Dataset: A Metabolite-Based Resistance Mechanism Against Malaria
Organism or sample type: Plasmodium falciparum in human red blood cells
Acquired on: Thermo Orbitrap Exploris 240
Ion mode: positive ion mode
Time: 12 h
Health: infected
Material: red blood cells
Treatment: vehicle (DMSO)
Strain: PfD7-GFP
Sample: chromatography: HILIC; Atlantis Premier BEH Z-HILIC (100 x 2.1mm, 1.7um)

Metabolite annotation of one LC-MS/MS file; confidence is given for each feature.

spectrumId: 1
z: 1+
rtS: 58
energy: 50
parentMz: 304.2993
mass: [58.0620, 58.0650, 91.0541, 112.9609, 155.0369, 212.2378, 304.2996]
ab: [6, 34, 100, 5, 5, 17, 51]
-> [M]+ of C21H38N: Benzododecinium, CCCCCCCCCCCC[N+](C)(C)Cc1ccccc1, or an isomer much like it. (p = 0.93).
Peak formulas, by exact mass: 58.0650: C3H8N+; 91.0541: C7H7+; 212.2378: C14H30N+; 304.2996: C21H38N+ (precursor)
Structure candidates for C21H38N [M]+, most likely first: 0.93 Benzododecinium, CCCCCCCCCCCC[N+](C)(C)Cc1ccccc1; 0.07 something else

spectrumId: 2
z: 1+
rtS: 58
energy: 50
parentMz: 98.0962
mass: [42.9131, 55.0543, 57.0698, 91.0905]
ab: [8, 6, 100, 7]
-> Composition C6H12N+; not identified further. (p = 0.99).
Peak formulas, by exact mass: 55.0543: C4H7+; 57.0698: C4H9+

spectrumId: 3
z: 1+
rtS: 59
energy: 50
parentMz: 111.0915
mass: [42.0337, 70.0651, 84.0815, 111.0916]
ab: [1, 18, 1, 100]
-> Composition C6H11N2+; not identified further. (p = 0.99).
Peak formulas, by exact mass: 42.0337: C2H4N+; 70.0651: C4H8N+; 84.0815: C5H10N+; 111.0916: C6H11N2+ (precursor)

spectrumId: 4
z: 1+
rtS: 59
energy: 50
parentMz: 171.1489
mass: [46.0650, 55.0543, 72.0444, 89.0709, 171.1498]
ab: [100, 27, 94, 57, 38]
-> Best structure, with high confidence: 3-Cyclohexyl-1,1-dimethylurea, CN(C)C(=O)NC1CCCCC1 (C9H18N2O, [M+H]+). (p = 0.92).
Peak formulas, by exact mass: 46.0650: C2H8N+; 55.0543: C4H7+; 72.0444: C3H6NO+; 89.0709: C3H9N2O+; 171.1498: C9H19N2O+ (precursor)
Structure candidates for C9H18N2O [M+H]+, most likely first: 0.92 3-Cyclohexyl-1,1-dimethylurea, CN(C)C(=O)NC1CCCCC1; 0.08 something else

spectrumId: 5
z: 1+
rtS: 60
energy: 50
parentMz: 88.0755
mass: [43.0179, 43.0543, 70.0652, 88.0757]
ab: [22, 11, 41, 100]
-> Likely formula C4H9NO ([M+H]+, ion C4H10NO+). (p = 0.93).
Peak formulas, by exact mass: 43.0179: C2H3O+; 43.0543: C3H7+; 70.0652: C4H8N+; 88.0757: C4H10NO+ (precursor)
